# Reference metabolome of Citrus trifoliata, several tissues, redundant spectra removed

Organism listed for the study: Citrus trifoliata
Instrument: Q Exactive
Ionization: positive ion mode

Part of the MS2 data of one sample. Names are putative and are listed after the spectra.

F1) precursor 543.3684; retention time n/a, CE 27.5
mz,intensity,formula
227.128,100,C12H19O4+
93.070,65,C7H9+
543.368,64,C33H51O6+ (precursor)
163.112,48,C11H15O+
95.086,46,C7H11+
79.055,45,C6H7+
135.117,44,C10H15+
81.071,41,C6H9+
67.055,39,C5H7+
107.086,38,C8H11+
F2) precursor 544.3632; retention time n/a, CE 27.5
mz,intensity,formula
544.364,100,C32H50NO6+ (precursor)
58.066,31,C3H8N+
83.050,24,C5H7O+
100.076,8,C5H10NO+
119.086,8,C9H11+
107.086,7,C8H11+
133.101,6,C10H13+
105.070,6,C8H9+
121.102,6,C9H13+
93.071,5,C7H9+
F3) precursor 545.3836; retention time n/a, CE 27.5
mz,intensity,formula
545.384,100,C33H53O6+ (precursor)
67.055,69,C5H7+
81.071,64,C6H9+
527.373,54,C33H51O5+
93.070,45,C7H9+
95.086,43,C7H11+
91.055,40,C7H7+
79.055,37,C6H7+
105.070,33,C8H9+
55.055,31,C4H7+
F4) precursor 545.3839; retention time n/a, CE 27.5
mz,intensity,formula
545.383,100,C33H53O6+ (precursor)
81.071,72,C6H9+
67.055,71,C5H7+
527.373,51,C33H51O5+
93.070,48,C7H9+
79.055,45,C6H7+
95.086,42,C7H11+
91.055,38,C7H7+
105.070,33,C8H9+
55.055,33,C4H7+
F5) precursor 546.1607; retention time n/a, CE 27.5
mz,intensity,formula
207.065,100,C11H11O4+
178.050,71,C9H8NO3+
175.039,47,C10H7O3+
119.049,31,C8H7O+
147.044,27,C9H7O2+
91.055,22,C7H7+
351.107,6,C17H19O8+
132.044,5,C8H6NO+
369.118,4,C17H21O9+
81.034,4,
F6) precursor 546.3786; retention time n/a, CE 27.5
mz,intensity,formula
397.274,100,C26H37O3+
81.071,59,C6H9+
546.386,32,C32H52NO6+ (precursor)
79.055,24,C6H7+
109.065,23,C7H9O+
95.086,21,C7H11+
528.378,19,
107.086,18,C8H11+
67.055,18,C5H7+
91.055,17,C7H7+
F7) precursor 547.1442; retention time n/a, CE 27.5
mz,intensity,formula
271.060,100,C15H11O5+
153.018,4,C7H5O4+
F8) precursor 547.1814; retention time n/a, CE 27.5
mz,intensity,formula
313.071,100,C17H13O6+
385.128,71,C21H21O7+
547.181,30,C27H31O12+ (precursor)
325.107,20,C19H17O5+
353.102,20,C20H17O6+
315.050,11,C16H11O7+
242.057,9,
284.068,6,
283.060,5,C16H11O5+
285.039,4,C15H9O6+
F9) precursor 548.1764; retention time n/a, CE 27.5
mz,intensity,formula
105.034,100,C7H5O+
530.165,40,C26H28NO11+
486.176,26,C25H28NO9+
70.066,20,C4H8N+
95.050,14,C6H7O+
366.133,9,C21H20NO5+
468.164,9,
85.029,9,C4H5O2+
307.096,9,C19H15O4+
373.107,8,C23H17O5+
F10) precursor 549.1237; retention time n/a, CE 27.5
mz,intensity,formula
301.071,100,C16H13O6+
85.029,8,C4H5O2+
81.034,7,
127.039,7,C6H7O3+
109.029,6,C6H5O2+
69.034,5,
258.052,5,
286.047,4,
87.008,4,
97.029,3,C5H5O2+
F11) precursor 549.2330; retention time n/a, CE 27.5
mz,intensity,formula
207.065,100,C11H11O4+
175.039,46,C10H7O3+
163.112,31,C11H15O+
119.049,25,C8H7O+
147.044,22,C9H7O2+
91.055,21,C7H7+
265.097,12,
249.102,12,
397.139,11,
277.098,7,
F12) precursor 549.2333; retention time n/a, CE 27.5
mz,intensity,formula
207.065,100,C11H11O4+
175.039,45,C10H7O3+
163.112,32,C11H15O+
119.049,31,C8H7O+
147.044,25,C9H7O2+
91.055,21,C7H7+
249.102,14,
265.097,12,
397.139,11,
145.101,9,C11H13+
F13) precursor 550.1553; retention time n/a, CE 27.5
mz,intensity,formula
302.102,100,C16H16NO5+
287.079,36,C15H13NO5+•
550.155,14,C25H28NO13+ (precursor)
286.071,7,C15H12NO5+
258.076,7,C14H12NO4+
272.055,6,C14H10NO5+
F14) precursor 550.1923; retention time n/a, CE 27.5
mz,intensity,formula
207.065,100,C11H11O4+
175.039,43,C10H7O3+
119.049,29,C8H7O+
147.044,25,C9H7O2+
91.055,21,C7H7+
136.076,8,C8H10NO+
182.081,8,C9H12NO3+
351.108,7,C17H19O8+
165.055,6,C9H9O3+
81.034,5,C5H5O+
F15) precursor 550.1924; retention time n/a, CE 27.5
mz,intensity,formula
207.065,100,C11H11O4+
175.039,48,C10H7O3+
119.049,33,C8H7O+
147.044,28,C9H7O2+
91.055,21,C7H7+
182.081,10,C9H12NO3+
70.066,7,C4H8N+
136.076,7,C8H10NO+
288.059,6,
81.034,6,C5H5O+
F16) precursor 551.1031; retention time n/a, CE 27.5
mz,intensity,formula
303.050,100,C15H11O7+
85.029,12,C4H5O2+
127.039,10,C6H7O3+
81.034,9,C5H5O+
109.029,8,C6H5O2+
69.034,7,C4H5O+
87.008,6,C3H3O3+
97.029,4,C5H5O2+
229.049,4,C13H9O4+
159.029,4,C6H7O5+
F17) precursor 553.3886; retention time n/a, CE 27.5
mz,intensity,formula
553.389,100,C35H53O5+ (precursor)
119.086,60,C9H11+
107.086,56,C8H11+
121.101,54,C9H13+
451.321,53,C30H43O3+
433.311,51,C30H41O2+
93.070,50,C7H9+
105.070,49,C8H9+
133.101,46,C10H13+
95.086,46,C7H11+
F18) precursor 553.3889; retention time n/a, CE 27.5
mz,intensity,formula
553.387,100,C35H53O5+ (precursor)
95.050,76,C6H7O+
107.086,72,C8H11+
119.086,71,C9H11+
433.311,68,C30H41O2+
105.070,59,C8H9+
451.321,57,C30H43O3+
95.086,57,C7H11+
121.102,54,C9H13+
133.101,49,C10H13+
F19) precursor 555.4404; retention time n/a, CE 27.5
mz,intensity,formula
555.442,100,C36H59O4+ (precursor)
81.071,91,C6H9+
95.086,86,C7H11+
109.102,56,C8H13+
67.055,53,C5H7+
93.070,50,C7H9+
69.071,38,C5H9+
121.101,37,C9H13+
79.055,36,C6H7+
105.070,36,C8H9+
F20) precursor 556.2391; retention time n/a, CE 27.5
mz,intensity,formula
151.039,100,C8H7O3+
273.149,87,C17H21O3+
189.055,41,C11H9O3+
109.102,38,C8H13+
85.029,37,C4H5O2+
127.039,30,C6H7O3+
95.086,25,C7H11+
97.029,23,C5H5O2+
109.029,22,C6H5O2+
175.039,21,C10H7O3+

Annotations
F1 (543.3684): The ion is C33H51O6+.
F2 (544.3632): The ion is C32H50NO6+.
F3 (545.3836): The ion is C33H53O6+.
F4 (545.3839): The ion is C33H53O6+.
F5 (546.1607): Best ion formula, uncertain: C26H28NO12+.
F6 (546.3786): Likely formula C32H48O6 ([M+NH4]+, ion C32H52NO6+).
F7 (547.1442): The ion is C26H27O13+. Likely class: Flavonoids.
F8 (547.1814): Likely formula C27H30O12 ([M+H]+, ion C27H31O12+).
F9 (548.1764): Best ion formula, uncertain: C26H30NO12+.
F10 (549.1237): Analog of Luteolin 7-O-(6''-malonylglucoside) (O=C(O)CC(=O)OCC1OC(Oc2cc(O)c3c(=O)cc(-c4ccc(O)c(O)c4)oc3c2)C(O)C(O)C1O); mass difference +14.0157, +CH2. Formula C25H24O14, [M+H]+. Treat the relationship as a lead only.
F11 (549.2330): The ion is C28H37O11+.
F12 (549.2333): The ion is C28H37O11+.
F13 (550.1553): The ion is C25H28NO13+. Likely class: Quinolines and derivatives.
F14 (550.1923): The ion is C26H32NO12+. Likely class: Carboxylic acids and derivatives.
F15 (550.1924): The ion is C26H32NO12+. Likely class: Carboxylic acids and derivatives.
F16 (551.1031): [M+H]+ of Quercetin 3-O-malonylglucoside (C24H22O15); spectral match. O=C(O)CC(=O)OCC1OC(Oc2c(-c3ccc(O)c(O)c3)oc3cc(O)cc(O)c3c2=O)C(O)C(O)C1O No standard was run, so an isomer is possible. Belongs to Phenylpropanoids and polyketides > Flavonoids.
F17 (553.3886): The ion is C35H53O5+.
F18 (553.3889): The ion is C35H53O5+.
F19 (555.4404): The ion is C36H59O4+.
F20 (556.2391): Likely formula C26H34O12 ([M+NH4]+, ion C26H38NO12+).
